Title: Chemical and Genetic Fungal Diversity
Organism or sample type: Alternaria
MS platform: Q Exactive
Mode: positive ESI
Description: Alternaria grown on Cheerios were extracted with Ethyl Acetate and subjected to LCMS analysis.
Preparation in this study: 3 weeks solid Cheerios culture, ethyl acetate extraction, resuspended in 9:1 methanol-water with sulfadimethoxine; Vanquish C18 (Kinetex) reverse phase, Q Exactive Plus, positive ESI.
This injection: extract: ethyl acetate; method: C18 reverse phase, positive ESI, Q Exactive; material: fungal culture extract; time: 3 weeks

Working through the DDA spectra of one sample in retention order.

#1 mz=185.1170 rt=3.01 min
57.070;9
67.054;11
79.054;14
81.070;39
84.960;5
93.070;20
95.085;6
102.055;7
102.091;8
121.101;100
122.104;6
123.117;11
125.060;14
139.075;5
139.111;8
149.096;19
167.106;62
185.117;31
C10H17O3+; most likely C10H16O3 as [M+H]+. No structure assigned. (p = 0.94).
Peaks: 57.070 = C4H9+ loss of C6H8O3; 67.054 = C5H7+ loss of C5H10O3; 79.054 = C6H7+ loss of C4H10O3; 81.070 = C6H9+ loss of C4H8O3; 93.070 = C7H9+ loss of C3H8O3; 95.085 = C7H11+ loss of C3H6O3; 123.117 = C9H15+ loss of CH2O3; 125.060 = C7H9O2+ loss of C3H8O; 139.075 = C8H11O2+ loss of C2H6O; 139.111 = C9H15O+ loss of CH2O2; 149.096 = C10H13O+ loss of 2 H2O; 167.106 = C10H15O2+ loss of H2O; 185.117 = precursor

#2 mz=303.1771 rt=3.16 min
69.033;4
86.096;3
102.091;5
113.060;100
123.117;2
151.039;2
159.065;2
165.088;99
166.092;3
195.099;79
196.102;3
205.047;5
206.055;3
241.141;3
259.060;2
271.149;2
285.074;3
Composition C11H23N6O4+; not identified further. (p = 0.90).
Peaks: 69.033 = C4H5O+; 102.091 = C5H12NO+; 113.060 = C6H9O2+ loss of C5H14N6O2; 165.088 = C6H9N6+ loss of C5H14O4

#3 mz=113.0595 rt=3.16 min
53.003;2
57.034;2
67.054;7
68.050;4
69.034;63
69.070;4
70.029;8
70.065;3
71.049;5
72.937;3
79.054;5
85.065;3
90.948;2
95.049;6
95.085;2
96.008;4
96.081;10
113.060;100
Composition C6H9O2+; not identified further. Possibly formed in the source. (p = 1.00).
Peaks: 67.054 = C5H7+ loss of CH2O2; 69.034 = C4H5O+ loss of C2H4O; 69.070 = C5H9+ loss of CO2; 71.049 = C4H7O+ loss of C2H2O; 95.049 = C6H7O+ loss of H2O; 113.060 = precursor

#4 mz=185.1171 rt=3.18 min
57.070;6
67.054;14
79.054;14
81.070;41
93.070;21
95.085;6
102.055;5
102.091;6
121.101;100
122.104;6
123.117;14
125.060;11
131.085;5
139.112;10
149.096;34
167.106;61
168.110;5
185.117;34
C10H17O3+; most likely C10H16O3 as [M+H]+. No structure assigned. (p = 0.94).
Peaks: 57.070 = C4H9+ loss of C6H8O3; 67.054 = C5H7+ loss of C5H10O3; 79.054 = C6H7+ loss of C4H10O3; 81.070 = C6H9+ loss of C4H8O3; 93.070 = C7H9+ loss of C3H8O3; 95.085 = C7H11+ loss of C3H6O3; 123.117 = C9H15+ loss of CH2O3; 125.060 = C7H9O2+ loss of C3H8O; 131.085 = C10H11+ loss of 3 H2O; 139.112 = C9H15O+ loss of CH2O2; 149.096 = C10H13O+ loss of 2 H2O; 167.106 = C10H15O2+ loss of H2O; 185.117 = precursor

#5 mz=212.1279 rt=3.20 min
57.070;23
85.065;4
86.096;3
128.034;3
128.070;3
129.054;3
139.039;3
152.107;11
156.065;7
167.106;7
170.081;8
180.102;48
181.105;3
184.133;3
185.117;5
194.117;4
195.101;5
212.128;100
C11H18NO3+; most likely C11H17NO3 as [M+H]+. No structure assigned. (p = 0.93).
Peaks: 57.070 = C4H9+ loss of C7H9NO3; 85.065 = C5H9O+ loss of C6H9NO2; 86.096 = C5H12N+ loss of C6H6O3; 128.034 = C5H6NO3+ loss of C6H12; 128.070 = C6H10NO2+ loss of C5H8O; 129.054 = C6H9O3+ loss of C5H9N; 139.039 = C7H7O3+ loss of C4H11N; 152.107 = C9H14NO+ loss of C2H4O2; 156.065 = C7H10NO3+ loss of C4H8; 167.106 = C10H15O2+ loss of CH3NO; 170.081 = C8H12NO3+ loss of C3H6; 180.102 = C10H14NO2+ loss of CH4O; 184.133 = C10H18NO2+ loss of CO; 185.117 = C10H17O3+ loss of HCN; 194.117 = C11H16NO2+ loss of H2O; 195.101 = C11H15O3+ loss of NH3; 212.128 = precursor

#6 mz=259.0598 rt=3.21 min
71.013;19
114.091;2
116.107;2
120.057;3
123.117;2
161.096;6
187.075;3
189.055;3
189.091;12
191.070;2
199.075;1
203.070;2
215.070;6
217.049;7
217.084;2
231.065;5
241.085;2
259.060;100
Composition C14H11O5+; not identified further. (p = 0.96).
Structure candidates for C14H10O5 [M+H]+, most likely first: Pannorin, Cc1cc2cc(O)cc(O)c2c2oc(=O)cc(O)c12: 0.10; something else: 0.90
Peaks: 71.013 = C3H3O2+ loss of C11H8O3; 120.057 = C8H8O+•; 187.075 = C12H11O2+ loss of C2O3; 189.055 = C11H9O3+ loss of C3H2O2; 203.070 = C12H11O3+ loss of C2O2; 215.070 = C13H11O3+ loss of CO2; 217.049 = C12H9O4+ loss of C2H2O; 231.065 = C13H11O4+ loss of CO; 259.060 = precursor

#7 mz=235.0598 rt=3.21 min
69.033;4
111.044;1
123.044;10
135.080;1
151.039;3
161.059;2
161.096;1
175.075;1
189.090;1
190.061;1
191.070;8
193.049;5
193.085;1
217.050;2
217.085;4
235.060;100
C12H11O5+; most likely C12H10O5 as [M+H]+. No structure assigned. (p = 0.94).
Peaks: 69.033 = C4H5O+ loss of C8H6O4; 111.044 = C6H7O2+ loss of C6H4O3; 123.044 = C7H7O2+ loss of C5H4O3; 135.080 = C9H11O+ loss of C3O4; 151.039 = C8H7O3+ loss of C4H4O2; 161.059 = C10H9O2+ loss of C2H2O3; 190.061 = C11H10O3+•; 191.070 = C11H11O3+ loss of CO2; 193.049 = C10H9O4+ loss of C2H2O; 217.050 = C12H9O4+ loss of H2O; 235.060 = precursor

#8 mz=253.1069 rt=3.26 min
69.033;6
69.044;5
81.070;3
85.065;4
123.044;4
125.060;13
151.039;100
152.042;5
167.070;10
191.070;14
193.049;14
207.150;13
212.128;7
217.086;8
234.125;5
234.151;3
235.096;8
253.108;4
C13H17O5+; most likely C13H16O5 as [M+H]+. No structure assigned. Likely class: Organooxygen compounds. (p = 0.97).
Peaks: 69.033 = C4H5O+ loss of C9H12O4; 125.060 = C7H9O2+ loss of C6H8O3; 151.039 = C8H7O3+ loss of C5H10O2; 167.070 = C9H11O3+ loss of C4H6O2; 191.070 = C11H11O3+ loss of C2H6O2; 193.049 = C10H9O4+ loss of C3H8O; 217.086 = C13H13O3+ loss of 2 H2O; 235.096 = C13H15O4+ loss of H2O; 253.108 = precursor

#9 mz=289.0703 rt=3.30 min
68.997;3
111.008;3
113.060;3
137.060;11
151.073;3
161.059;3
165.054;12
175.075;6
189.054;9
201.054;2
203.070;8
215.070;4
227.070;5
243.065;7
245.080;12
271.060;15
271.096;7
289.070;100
C15H13O6+; most likely C15H12O6 as [M+H]+. No structure assigned. (p = 0.96).
Peaks: 68.997 = C3HO2+; 111.008 = C5H3O3+ loss of C10H10O3; 137.060 = C8H9O2+ loss of C7H4O4; 161.059 = C10H9O2+ loss of C5H4O4; 165.054 = C9H9O3+ loss of C6H4O3; 175.075 = C11H11O2+ loss of C4H2O4; 189.054 = C11H9O3+ loss of C4H4O3; 201.054 = C12H9O3+ loss of C3H4O3; 203.070 = C12H11O3+ loss of C3H2O3; 215.070 = C13H11O3+ loss of C2H2O3; 227.070 = C14H11O3+ loss of CH2O3; 243.065 = C14H11O4+ loss of CH2O2; 245.080 = C14H13O4+ loss of CO2; 271.060 = C15H11O5+ loss of H2O; 289.070 = precursor

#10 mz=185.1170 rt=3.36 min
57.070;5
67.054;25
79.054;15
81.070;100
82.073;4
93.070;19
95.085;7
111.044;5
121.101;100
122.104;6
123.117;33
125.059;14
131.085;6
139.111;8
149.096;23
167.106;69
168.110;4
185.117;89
C10H17O3+; most likely C10H16O3 as [M+H]+. No structure assigned. (p = 0.94).
Peaks: 57.070 = C4H9+ loss of C6H8O3; 67.054 = C5H7+ loss of C5H10O3; 79.054 = C6H7+ loss of C4H10O3; 81.070 = C6H9+ loss of C4H8O3; 93.070 = C7H9+ loss of C3H8O3; 95.085 = C7H11+ loss of C3H6O3; 111.044 = C6H7O2+ loss of C4H10O; 123.117 = C9H15+ loss of CH2O3; 125.059 = C7H9O2+ loss of C3H8O; 131.085 = C10H11+ loss of 3 H2O; 139.111 = C9H15O+ loss of CH2O2; 149.096 = C10H13O+ loss of 2 H2O; 167.106 = C10H15O2+ loss of H2O; 185.117 = precursor

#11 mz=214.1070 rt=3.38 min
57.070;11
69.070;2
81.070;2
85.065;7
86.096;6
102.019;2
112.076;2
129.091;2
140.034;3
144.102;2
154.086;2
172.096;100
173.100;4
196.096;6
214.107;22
C10H16NO4+; most likely C10H15NO4 as [M+H]+. No structure assigned. (p = 0.72).
Peaks: 57.070 = C4H9+ loss of C6H7NO4; 85.065 = C5H9O+ loss of C5H7NO3; 86.096 = C5H12N+ loss of C5H4O4; 172.096 = C8H14NO3+ loss of C2H2O; 196.096 = C10H14NO3+ loss of H2O; 214.107 = precursor

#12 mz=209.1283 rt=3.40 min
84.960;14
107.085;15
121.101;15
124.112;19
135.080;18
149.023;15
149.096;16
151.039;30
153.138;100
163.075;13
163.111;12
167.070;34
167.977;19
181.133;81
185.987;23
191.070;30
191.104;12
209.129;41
Composition C11H17N2O2+; not identified further. (p = 0.96).
Peaks: 107.085 = C8H11+ loss of C3H6N2O2; 124.112 = C8H14N+ loss of C3H3NO2; 135.080 = C9H11O+ loss of C2H6N2O; 149.096 = C10H13O+ loss of CH4N2O; 153.138 = C9H17N2+ loss of C2O2; 163.075 = C10H11O2+ loss of CH6N2; 181.133 = C10H17N2O+ loss of CO; 209.129 = precursor

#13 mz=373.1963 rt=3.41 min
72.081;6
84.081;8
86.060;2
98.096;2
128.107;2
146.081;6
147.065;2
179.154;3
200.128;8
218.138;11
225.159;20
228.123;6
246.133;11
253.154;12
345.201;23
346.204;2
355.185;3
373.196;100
C17H29N2O7+; most likely C17H28N2O7 as [M+H]+. No structure assigned. (p = 0.84).
Peaks: 72.081 = C4H10N+; 84.081 = C5H10N+; 86.060 = C4H8NO+; 98.096 = C6H12N+; 128.107 = C7H14NO+; 146.081 = C6H12NO3+; 147.065 = C6H11O4+; 179.154 = C11H19N2+ loss of C6H10O7; 200.128 = C10H18NO3+ loss of C7H11NO4; 218.138 = C10H20NO4+ loss of C7H9NO3; 225.159 = C12H21N2O2+ loss of C5H8O5; 228.123 = C11H18NO4+ loss of C6H11NO3; 246.133 = C11H20NO5+ loss of C6H9NO2; 253.154 = C13H21N2O3+ loss of C4H8O4; 345.201 = C16H29N2O6+ loss of CO; 355.185 = C17H27N2O6+ loss of H2O; 373.196 = precursor

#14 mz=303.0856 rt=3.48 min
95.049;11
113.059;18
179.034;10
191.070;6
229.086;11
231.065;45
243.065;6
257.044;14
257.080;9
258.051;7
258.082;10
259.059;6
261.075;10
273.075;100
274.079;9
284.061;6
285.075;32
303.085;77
Composition C16H15O6+; not identified further. (p = 1.00).
Peaks: 95.049 = C6H7O+; 113.059 = C6H9O2+ loss of C10H6O4; 179.034 = C9H7O4+ loss of C7H8O2; 191.070 = C11H11O3+ loss of C5H4O3; 229.086 = C14H13O3+ loss of C2H2O3; 231.065 = C13H11O4+ loss of C3H4O2; 243.065 = C14H11O4+ loss of C2H4O2; 257.044 = C14H9O5+ loss of C2H6O; 257.080 = C15H13O4+ loss of CH2O2; 259.059 = C14H11O5+ loss of C2H4O; 261.075 = C14H13O5+ loss of C2H2O; 273.075 = C15H13O5+ loss of CH2O; 285.075 = C16H13O5+ loss of H2O; 303.085 = precursor

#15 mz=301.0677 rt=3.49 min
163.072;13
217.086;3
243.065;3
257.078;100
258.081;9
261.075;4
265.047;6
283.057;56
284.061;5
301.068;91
C14H14NaO6+; most likely C14H14O6 as [M+Na]+. No structure assigned. (p = 0.97).
Structure candidates for C14H14O6 [M+Na]+, most likely first: Alternarienonic acid, COc1cc(O)c(C(=O)O)c(C2=C(C)CC(O)C2=O)c1: 0.12; COc1cc(O)c2c(c1)C(C(=O)O)=C(C)CC(O)C2=O: 0.03; something else: 0.85
Peaks: 257.078 = C13H14NaO4+ loss of CO2; 283.057 = C14H12NaO5+ loss of H2O; 301.068 = precursor

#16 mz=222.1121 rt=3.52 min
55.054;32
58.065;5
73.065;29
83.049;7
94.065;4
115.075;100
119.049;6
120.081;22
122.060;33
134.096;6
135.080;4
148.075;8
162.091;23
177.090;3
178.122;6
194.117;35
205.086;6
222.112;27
Composition C12H16NO3+; not identified further. (p = 0.99).
Peaks: 55.054 = C4H7+ loss of C8H9NO3; 58.065 = C3H8N+ loss of C9H8O3; 73.065 = C4H9O+ loss of C8H7NO2; 83.049 = C5H7O+ loss of C7H9NO2; 115.075 = C6H11O2+ loss of C6H5NO; 119.049 = C8H7O+ loss of C4H9NO2; 120.081 = C8H10N+ loss of C4H6O3; 122.060 = C7H8NO+ loss of C5H8O2; 134.096 = C9H12N+ loss of C3H4O3; 148.075 = C9H10NO+ loss of C3H6O2; 162.091 = C10H12NO+ loss of C2H4O2; 178.122 = C11H16NO+ loss of CO2; 194.117 = C11H16NO2+ loss of CO; 205.086 = C12H13O3+ loss of NH3; 222.112 = precursor

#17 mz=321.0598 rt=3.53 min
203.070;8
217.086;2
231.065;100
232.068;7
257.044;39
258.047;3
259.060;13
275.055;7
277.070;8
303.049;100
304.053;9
C15H13O8+; most likely C15H12O8 as [M+H]+. No structure assigned. Likely class: Benzene and substituted derivatives. (p = 0.99).
Structure candidates for C15H12O8 [M+H]+, most likely first: alternarian acid, COc1cc(O)c(C(=O)O)c(-c2c(C)cc(C(=O)O)oc2=O)c1: 0.30; Alternatain B, COc1cc(O)c(C(=O)O)c(-c2cc(=O)oc(C(=O)O)c2C)c1: 0.07; COc1cc(O)c(C(=O)O)c(-c2c(C)cc(=O)oc2C(=O)O)c1: 0.04; COc1cc(O)cc(-c2c(C)cc(C(=O)O)oc2=O)c1C(=O)O: 0.04; COc1cc(O)c2c(=O)oc(C(=O)O)c(C(C)=CC(=O)O)c2c1: 0.03; something else: 0.52
Peaks: 203.070 = C12H11O3+ loss of C3H2O5; 231.065 = C13H11O4+ loss of C2H2O4; 257.044 = C14H9O5+ loss of CH2O2 + H2O; 259.060 = C14H11O5+ loss of CH2O3; 275.055 = C14H11O6+ loss of CH2O2; 277.070 = C14H13O6+ loss of CO2; 303.049 = C15H11O7+ loss of H2O

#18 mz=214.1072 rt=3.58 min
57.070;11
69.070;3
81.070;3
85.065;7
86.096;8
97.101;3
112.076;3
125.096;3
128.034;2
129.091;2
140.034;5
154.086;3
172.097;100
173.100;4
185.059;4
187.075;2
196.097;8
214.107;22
C10H16NO4+; most likely C10H15NO4 as [M+H]+. No structure assigned. (p = 0.70).
Peaks: 57.070 = C4H9+ loss of C6H7NO4; 85.065 = C5H9O+ loss of C5H7NO3; 86.096 = C5H12N+ loss of C5H4O4; 140.034 = C6H6NO3+ loss of C4H10O; 172.097 = C8H14NO3+ loss of C2H2O; 196.097 = C10H14NO3+ loss of H2O; 214.107 = precursor

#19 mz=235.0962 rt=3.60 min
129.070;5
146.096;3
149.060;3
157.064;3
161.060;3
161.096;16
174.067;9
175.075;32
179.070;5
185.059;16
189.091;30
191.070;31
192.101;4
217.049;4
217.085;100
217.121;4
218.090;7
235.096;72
C13H15O4+; most likely C13H14O4 as [M+H]+. No structure assigned. (p = 0.83).
Peaks: 129.070 = C10H9+ loss of C3H6O4; 161.096 = C11H13O+ loss of C2H2O3; 175.075 = C11H11O2+ loss of C2H4O2; 179.070 = C10H11O3+ loss of C3H4O; 185.059 = C12H9O2+ loss of CH6O2; 189.091 = C12H13O2+ loss of CH2O2; 191.070 = C11H11O3+ loss of C2H4O; 217.085 = C13H13O3+ loss of H2O; 235.096 = precursor

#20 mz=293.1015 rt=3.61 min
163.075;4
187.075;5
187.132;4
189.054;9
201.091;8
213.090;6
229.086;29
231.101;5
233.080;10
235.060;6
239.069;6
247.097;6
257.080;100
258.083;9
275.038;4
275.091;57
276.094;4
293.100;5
Tentative: Altenuene (C15H16O6, [M+H]+), COc1cc(O)c2c(c1)C1=CC(O)C(O)CC1(C)OC2=O, or a close isomer. Belongs to Benzopyrans.
Peaks: 213.090 = C14H13O2+ loss of CH4O4; 229.086 = C14H13O3+ loss of CH2O2 + H2O; 231.101 = C14H15O3+ loss of CH2O3; 239.069 = C15H11O3+ loss of 3 H2O; 247.097 = C14H15O4+ loss of CH2O2; 257.080 = C15H13O4+ loss of 2 H2O; 275.091 = C15H15O5+ loss of H2O; 293.100 = precursor

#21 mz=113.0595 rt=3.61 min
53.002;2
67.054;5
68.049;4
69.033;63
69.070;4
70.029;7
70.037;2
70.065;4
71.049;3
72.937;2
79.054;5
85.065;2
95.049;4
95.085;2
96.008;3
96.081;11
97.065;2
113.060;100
Composition C6H9O2+; not identified further. (p = 1.00).
Structure candidates for C6H10O3 [M+H-H2O]+, most likely first: (Hydroxyethyl)methacrylate, C=C(C)C(=O)OCCO: 0.39; something else: 0.61
Peaks: 67.054 = C5H7+ loss of CH2O2; 69.033 = C4H5O+ loss of C2H4O; 69.070 = C5H9+ loss of CO2; 71.049 = C4H7O+ loss of C2H2O; 95.049 = C6H7O+ loss of H2O; 113.060 = precursor

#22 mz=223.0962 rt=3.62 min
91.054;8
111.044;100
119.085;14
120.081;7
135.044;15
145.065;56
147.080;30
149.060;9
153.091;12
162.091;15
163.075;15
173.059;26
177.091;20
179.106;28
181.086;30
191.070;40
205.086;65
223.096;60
Composition C12H15O4+; not identified further. (p = 1.00).
Peaks: 91.054 = C7H7+ loss of C5H8O4; 111.044 = C6H7O2+ loss of C6H8O2; 119.085 = C9H11+ loss of C3H4O4; 135.044 = C8H7O2+ loss of C4H8O2; 145.065 = C10H9O+ loss of C2H6O3; 147.080 = C10H11O+ loss of C2H4O3; 149.060 = C9H9O2+ loss of C3H6O2; 153.091 = C9H13O2+ loss of C3H2O2; 163.075 = C10H11O2+ loss of C2H4O2; 173.059 = C11H9O2+ loss of CH6O2; 177.091 = C11H13O2+ loss of CH2O2; 179.106 = C11H15O2+ loss of CO2; 181.086 = C10H13O3+ loss of C2H2O; 191.070 = C11H11O3+ loss of CH4O; 205.086 = C12H13O3+ loss of H2O; 223.096 = precursor

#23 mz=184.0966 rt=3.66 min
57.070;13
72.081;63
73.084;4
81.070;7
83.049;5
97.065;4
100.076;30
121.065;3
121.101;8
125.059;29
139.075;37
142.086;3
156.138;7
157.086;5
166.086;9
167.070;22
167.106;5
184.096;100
C9H14NO3+; most likely C9H13NO3 as [M+H]+. No structure assigned. (p = 0.86).
Structure candidates for C9H13NO3 [M+H]+, most likely first: 3-Aipta, CC(=O)C1=C(O)C(C(C)C)NC1=O: 0.25; 5-ethyl-3-(1-hydroxyethylidene)piperidine-2,4-dione, CCC1CNC(=O)C(=C(C)O)C1=O: 0.09; something else: 0.66
Peaks: 57.070 = C4H9+ loss of C5H5NO3; 72.081 = C4H10N+ loss of C5H4O3; 81.070 = C6H9+ loss of C3H5NO3; 83.049 = C5H7O+ loss of C4H7NO2; 97.065 = C6H9O+ loss of C3H5NO2; 100.076 = C5H10NO+ loss of C4H4O2; 121.065 = C8H9O+ loss of CH5NO2; 125.059 = C7H9O2+ loss of C2H5NO; 139.075 = C8H11O2+ loss of CH3NO; 142.086 = C7H12NO2+ loss of C2H2O; 157.086 = C8H13O3+ loss of HCN; 166.086 = C9H12NO2+ loss of H2O; 167.070 = C9H11O3+ loss of NH3; 184.096 = precursor

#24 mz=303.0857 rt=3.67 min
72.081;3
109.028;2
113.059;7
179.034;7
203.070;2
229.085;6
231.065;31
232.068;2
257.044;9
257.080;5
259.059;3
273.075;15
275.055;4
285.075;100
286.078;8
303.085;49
Composition C16H15O6+; not identified further. (p = 1.00).
Peaks: 113.059 = C6H9O2+ loss of C10H6O4; 179.034 = C9H7O4+ loss of C7H8O2; 229.085 = C14H13O3+ loss of C2H2O3; 231.065 = C13H11O4+ loss of C3H4O2; 257.044 = C14H9O5+ loss of C2H6O; 257.080 = C15H13O4+ loss of CH2O2; 273.075 = C15H13O5+ loss of CH2O; 285.075 = C16H13O5+ loss of H2O; 303.085 = precursor

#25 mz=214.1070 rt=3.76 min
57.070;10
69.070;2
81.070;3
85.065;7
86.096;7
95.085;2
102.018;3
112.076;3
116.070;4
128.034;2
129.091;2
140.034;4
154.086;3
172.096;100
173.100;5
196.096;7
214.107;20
Composition C10H16NO4+; not identified further. (p = 1.00).
Peaks: 57.070 = C4H9+ loss of C6H7NO4; 85.065 = C5H9O+ loss of C5H7NO3; 86.096 = C5H12N+ loss of C5H4O4; 140.034 = C6H6NO3+ loss of C4H10O; 172.096 = C8H14NO3+ loss of C2H2O; 196.096 = C10H14NO3+ loss of H2O; 214.107 = precursor

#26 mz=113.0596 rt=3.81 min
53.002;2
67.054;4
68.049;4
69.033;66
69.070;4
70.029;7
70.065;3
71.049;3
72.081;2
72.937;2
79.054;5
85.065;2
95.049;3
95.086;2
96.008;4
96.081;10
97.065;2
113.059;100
Composition C6H9O2+; not identified further. (p = 1.00).
Structure candidates for C6H10O3 [M+H-H2O]+, most likely first: (Hydroxyethyl)methacrylate, C=C(C)C(=O)OCCO: 0.39; something else: 0.61
Peaks: 67.054 = C5H7+ loss of CH2O2; 69.033 = C4H5O+ loss of C2H4O; 69.070 = C5H9+ loss of CO2; 71.049 = C4H7O+ loss of C2H2O; 95.049 = C6H7O+ loss of H2O; 113.059 = precursor

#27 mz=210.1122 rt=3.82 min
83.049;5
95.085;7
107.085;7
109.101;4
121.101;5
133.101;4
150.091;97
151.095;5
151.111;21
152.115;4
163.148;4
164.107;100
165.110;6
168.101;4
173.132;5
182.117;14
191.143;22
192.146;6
Composition C11H16NO3+; not identified further. (p = 1.00).
Peaks: 83.049 = C5H7O+ loss of C6H9NO2; 95.085 = C7H11+ loss of C4H5NO3; 107.085 = C8H11+ loss of C3H5NO3; 109.101 = C8H13+ loss of C3H3NO3; 150.091 = C9H12NO+ loss of C2H4O2; 151.111 = C10H15O+ loss of CHNO2; 164.107 = C10H14NO+ loss of CH2O2; 168.101 = C9H14NO2+ loss of C2H2O; 182.117 = C10H16NO2+ loss of CO

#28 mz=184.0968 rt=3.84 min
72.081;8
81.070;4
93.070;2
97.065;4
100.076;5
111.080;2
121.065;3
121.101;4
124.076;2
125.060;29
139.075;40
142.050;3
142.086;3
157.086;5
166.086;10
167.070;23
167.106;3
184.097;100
Composition C9H14NO3+; not identified further. (p = 1.00).
Peaks: 72.081 = C4H10N+ loss of C5H4O3; 81.070 = C6H9+ loss of C3H5NO3; 93.070 = C7H9+ loss of C2H5NO3; 97.065 = C6H9O+ loss of C3H5NO2; 100.076 = C5H10NO+ loss of C4H4O2; 111.080 = C7H11O+ loss of C2H3NO2; 121.065 = C8H9O+ loss of CH5NO2; 124.076 = C7H10NO+ loss of C2H4O2; 125.060 = C7H9O2+ loss of C2H5NO; 139.075 = C8H11O2+ loss of CH3NO; 142.050 = C6H8NO3+ loss of C3H6; 142.086 = C7H12NO2+ loss of C2H2O; 157.086 = C8H13O3+ loss of HCN; 166.086 = C9H12NO2+ loss of H2O; 167.070 = C9H11O3+ loss of NH3; 184.097 = precursor

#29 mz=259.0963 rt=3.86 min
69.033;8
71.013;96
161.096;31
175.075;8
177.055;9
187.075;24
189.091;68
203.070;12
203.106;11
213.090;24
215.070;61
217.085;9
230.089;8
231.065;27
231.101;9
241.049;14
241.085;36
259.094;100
Composition C15H15O4+; not identified further. (p = 0.99).
Peaks: 69.033 = C4H5O+ loss of C11H10O3; 71.013 = C3H3O2+ loss of C12H12O2; 161.096 = C11H13O+ loss of C4H2O3; 175.075 = C11H11O2+ loss of C4H4O2; 177.055 = C10H9O3+ loss of C5H6O; 187.075 = C12H11O2+ loss of C3H4O2; 189.091 = C12H13O2+ loss of C3H2O2; 203.070 = C12H11O3+ loss of C3H4O; 203.106 = C13H15O2+ loss of C2O2; 213.090 = C14H13O2+ loss of CH2O2; 215.070 = C13H11O3+ loss of C2H4O; 217.085 = C13H13O3+ loss of C2H2O; 231.065 = C13H11O4+ loss of C2H4; 231.101 = C14H15O3+ loss of CO; 241.085 = C15H13O3+ loss of H2O; 259.094 = precursor
